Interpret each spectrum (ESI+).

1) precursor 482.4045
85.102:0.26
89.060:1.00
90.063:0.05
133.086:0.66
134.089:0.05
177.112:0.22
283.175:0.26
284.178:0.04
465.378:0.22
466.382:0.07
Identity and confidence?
Fragments: 465.378 C25H53O7+, 283.175 C12H27O7+, 85.102 C6H13+. Likely formula C25H52O7 ([M+NH4]+, ion C25H56NO7+). Class: Organooxygen compounds. (p = 0.99). RT = 334 s.
Chance of each structure for C25H52O7 [M+NH4]+: CCCCCCCCCCCCCOCCOCCOCCOCCOCCOCCO, p=0.30 | CC(C)CCCCCCCCCCOCCOCCOCCOCCOCCOCCO, p=0.09 | none of these, p=0.61

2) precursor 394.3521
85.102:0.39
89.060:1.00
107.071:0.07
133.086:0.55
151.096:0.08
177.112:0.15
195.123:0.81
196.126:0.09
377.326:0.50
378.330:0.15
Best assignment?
Main product ions: 377.326 C21H45O5+, 195.123 C8H19O5+, 151.096 C6H15O4+, 107.071 C4H11O3+, 85.102 C6H13+. Likely formula C21H44O5 ([M+NH4]+, ion C21H48NO5+). Class: Organooxygen compounds. (p = 0.96). RT = 333 s.
Chance of each structure for C21H44O5 [M+NH4]+: 2-[2-[2-(2-tridecoxyethoxy)ethoxy]ethoxy]ethanol, CCCCCCCCCCCCCOCCOCCOCCOCCO, p=0.30 | 2-[2-[2-[2-(11-methyldodecoxy)ethoxy]ethoxy]ethoxy]ethanol, CC(C)CCCCCCCCCCOCCOCCOCCOCCO, p=0.05 | none of these, p=0.65

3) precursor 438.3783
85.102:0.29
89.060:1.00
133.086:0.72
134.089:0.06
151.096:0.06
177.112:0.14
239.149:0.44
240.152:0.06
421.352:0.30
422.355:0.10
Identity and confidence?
Likely formula C23H48O6 ([M+NH4]+, ion C23H52NO6+). Class: Organooxygen compounds. (p = 0.99). RT = 334 s.
Chance of each structure for C23H48O6 [M+NH4]+: 2-[2-[2-[2-(2-tridecoxyethoxy)ethoxy]ethoxy]ethoxy]ethanol, CCCCCCCCCCCCCOCCOCCOCCOCCOCCO, p=0.30 | none of these, p=0.70

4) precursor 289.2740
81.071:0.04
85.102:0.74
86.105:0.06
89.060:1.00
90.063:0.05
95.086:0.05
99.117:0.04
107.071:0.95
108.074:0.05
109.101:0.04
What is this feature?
Likely formula C17H36O3 ([M+H]+, ion C17H37O3+). (p = 1.00). RT = 338 s.
Chance of each structure for C17H36O3 [M+H]+: 2-(2-tridecoxyethoxy)ethanol, CCCCCCCCCCCCCOCCOCCO, p=0.10 | none of these, p=0.90

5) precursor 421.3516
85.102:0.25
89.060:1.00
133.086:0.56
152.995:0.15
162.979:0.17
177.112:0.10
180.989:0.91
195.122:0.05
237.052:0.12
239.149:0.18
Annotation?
Main product ions: 239.149 C10H23O6+, 85.102 C6H13+. Likely formula C23H48O6 ([M+H]+, ion C23H49O6+). Class: Organooxygen compounds. (p = 0.99). RT = 335 s.
Chance of each structure for C23H48O6 [M+H]+: 2-[2-[2-[2-(2-tridecoxyethoxy)ethoxy]ethoxy]ethoxy]ethanol, CCCCCCCCCCCCCOCCOCCOCCOCCOCCO, p=0.30 | none of these, p=0.70

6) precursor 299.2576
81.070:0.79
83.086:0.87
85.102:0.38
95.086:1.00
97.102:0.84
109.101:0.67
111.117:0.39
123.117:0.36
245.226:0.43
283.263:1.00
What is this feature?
Composition C18H35O3+; not identified further. (p = 1.00). RT = 335 s

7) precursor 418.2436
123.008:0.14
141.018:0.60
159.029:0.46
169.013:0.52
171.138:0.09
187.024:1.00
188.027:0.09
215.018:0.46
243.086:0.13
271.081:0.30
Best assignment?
Assigned ions: 187.024 C7H7O6+, 169.013 C7H5O5+, 141.018 C6H5O4+. Likely formula C20H32O8 ([M+NH4]+, ion C20H36NO8+). Class: Carboxylic acids and derivatives. (p = 0.96). RT = 324 s

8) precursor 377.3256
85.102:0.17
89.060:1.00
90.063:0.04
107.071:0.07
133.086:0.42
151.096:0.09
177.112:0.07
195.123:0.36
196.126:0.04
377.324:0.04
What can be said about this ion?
Likely formula C21H44O5 ([M+H]+, ion C21H45O5+). Class: Organooxygen compounds. (p = 0.99). RT = 341 s.
Chance of each structure for C21H44O5 [M+H]+: 2-[2-[2-(2-tridecoxyethoxy)ethoxy]ethoxy]ethanol, CCCCCCCCCCCCCOCCOCCOCCOCCO, p=0.43 | 2-[2-[2-[2-(11-methyldodecoxy)ethoxy]ethoxy]ethoxy]ethanol, CC(C)CCCCCCCCCCOCCOCCOCCOCCO, p=0.05 | none of these, p=0.52

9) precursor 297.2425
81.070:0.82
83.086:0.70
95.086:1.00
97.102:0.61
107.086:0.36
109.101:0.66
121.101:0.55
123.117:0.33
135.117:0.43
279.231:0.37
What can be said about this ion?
Peaks explained: 135.117 C10H15+, 109.101 C8H13+, 97.102 C7H13+, 95.086 C7H11+, 83.086 C6H11+, 81.070 C6H9+. Composition C18H33O3+; not identified further. (p = 1.00). RT = 329 s

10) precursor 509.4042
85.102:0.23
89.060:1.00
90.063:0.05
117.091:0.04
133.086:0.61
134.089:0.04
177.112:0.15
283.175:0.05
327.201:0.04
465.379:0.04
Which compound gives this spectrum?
Fragment formulas: 465.379 C25H53O7+, 327.201 C14H31O8+, 283.175 C12H27O7+, 117.091 C6H13O2+, 85.102 C6H13+. Likely formula C27H56O8 ([M+H]+, ion C27H57O8+). Class: Organooxygen compounds. (p = 0.99). RT = 335 s.
Chance of each structure for C27H56O8 [M+H]+: CCCCCCCCCCCCCOCCOCCOCCOCCOCCOCCOCCO, p=0.13 | CC(C)CCCCCCCCCCOCCOCCOCCOCCOCCOCCOCCO, p=0.09 | none of these, p=0.78

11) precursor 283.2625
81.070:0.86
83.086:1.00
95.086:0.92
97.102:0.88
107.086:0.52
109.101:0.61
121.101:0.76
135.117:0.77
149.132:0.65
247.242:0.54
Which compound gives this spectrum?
[M+H]+ of C18H34O2. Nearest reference: FA 18:1; the fit is partial. (fatty acid) May be an in-source fragment of scan 6. RT = 338 s

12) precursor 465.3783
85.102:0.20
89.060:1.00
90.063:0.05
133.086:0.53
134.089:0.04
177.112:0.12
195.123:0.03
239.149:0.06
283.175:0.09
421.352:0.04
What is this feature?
Likely formula C25H52O7 ([M+H]+, ion C25H53O7+). Class: Organooxygen compounds. (p = 0.99). RT = 337 s.
Chance of each structure for C25H52O7 [M+H]+: CCCCCCCCCCCCCOCCOCCOCCOCCOCCOCCO, p=0.30 | CC(C)CCCCCCCCCCOCCOCCOCCOCCOCCOCCO, p=0.05 | none of these, p=0.65

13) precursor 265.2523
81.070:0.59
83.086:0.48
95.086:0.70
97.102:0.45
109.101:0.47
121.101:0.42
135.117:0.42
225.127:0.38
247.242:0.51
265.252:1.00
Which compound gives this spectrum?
Peaks explained: 95.086 C7H11+, 81.070 C6H9+. Composition C18H33O+; not identified further. (p = 1.00). RT = 327 s

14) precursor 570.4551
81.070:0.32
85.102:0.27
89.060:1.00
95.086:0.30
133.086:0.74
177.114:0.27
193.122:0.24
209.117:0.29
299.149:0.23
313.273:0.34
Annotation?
Peaks explained: 313.273 C19H37O3+, 95.086 C7H11+, 89.060 C4H9O2+, 81.070 C6H9+. Composition C29H64NO9+; not identified further. Class: Organooxygen compounds. (p = 0.93). RT = 349 s

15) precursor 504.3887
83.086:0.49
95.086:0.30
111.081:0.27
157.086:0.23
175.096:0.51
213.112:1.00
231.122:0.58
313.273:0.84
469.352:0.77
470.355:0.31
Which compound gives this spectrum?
Fragments: 469.352 C27H49O6+, 313.273 C19H37O3+, 213.112 C11H17O4+. Likely formula C27H50O7 ([M+NH4]+, ion C27H54NO7+). Class: Glycerolipids. (p = 0.98). RT = 348 s

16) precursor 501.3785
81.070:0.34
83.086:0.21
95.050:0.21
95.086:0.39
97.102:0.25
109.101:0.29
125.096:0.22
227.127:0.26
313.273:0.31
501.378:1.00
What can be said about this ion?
Best ion formula, uncertain: C28H53O7+. This ion alone may not settle the call. (p = 0.53). RT = 349 s

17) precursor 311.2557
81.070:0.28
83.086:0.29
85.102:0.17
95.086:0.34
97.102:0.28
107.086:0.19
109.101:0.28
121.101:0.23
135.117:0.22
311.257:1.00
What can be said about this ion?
Likely formula C17H36O3 ([M+Na]+, ion C17H36NaO3+). This ion alone may not settle the call. (p = 0.93). RT = 338 s

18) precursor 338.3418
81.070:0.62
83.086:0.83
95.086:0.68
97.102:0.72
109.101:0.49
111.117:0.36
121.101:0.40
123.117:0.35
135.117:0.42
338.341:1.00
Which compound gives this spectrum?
Peaks explained: 135.117 C10H15+, 109.101 C8H13+, 97.102 C7H13+, 95.086 C7H11+, 83.086 C6H11+, 81.070 C6H9+. Composition C22H44NO+; not identified further. Class: Fatty Acyls. (p = 1.00). RT = 352 s

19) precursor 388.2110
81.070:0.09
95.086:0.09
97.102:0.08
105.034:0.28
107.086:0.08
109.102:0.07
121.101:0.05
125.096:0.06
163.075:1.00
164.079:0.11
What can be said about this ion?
Fragment formulas: 163.075 C10H11O2+, 107.086 C8H11+, 105.034 C7H5O+, 97.102 C7H13+, 95.086 C7H11+, 81.070 C6H9+. Composition C22H30NO5+; not identified further. (p = 0.98). RT = 321 s

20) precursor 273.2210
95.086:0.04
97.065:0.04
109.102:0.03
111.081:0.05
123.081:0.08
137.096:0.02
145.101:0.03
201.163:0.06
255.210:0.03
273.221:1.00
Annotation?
Fragments: 255.210 C19H27+, 201.163 C15H21+, 111.081 C7H11O+, 109.102 C8H13+, 97.065 C6H9O+, 95.086 C7H11+. Likely formula C19H28O ([M+H]+, ion C19H29O+). (p = 0.91). RT = 351 s

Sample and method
Organism listed for the study: Bike
Mass spectrometer: Q Exactive
Preparation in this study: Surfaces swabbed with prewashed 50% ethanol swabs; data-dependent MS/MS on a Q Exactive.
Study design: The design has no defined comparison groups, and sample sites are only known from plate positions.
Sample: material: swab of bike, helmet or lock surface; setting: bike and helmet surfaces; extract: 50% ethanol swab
Title: Wide MS Course Human Habitat Group 1
Accession: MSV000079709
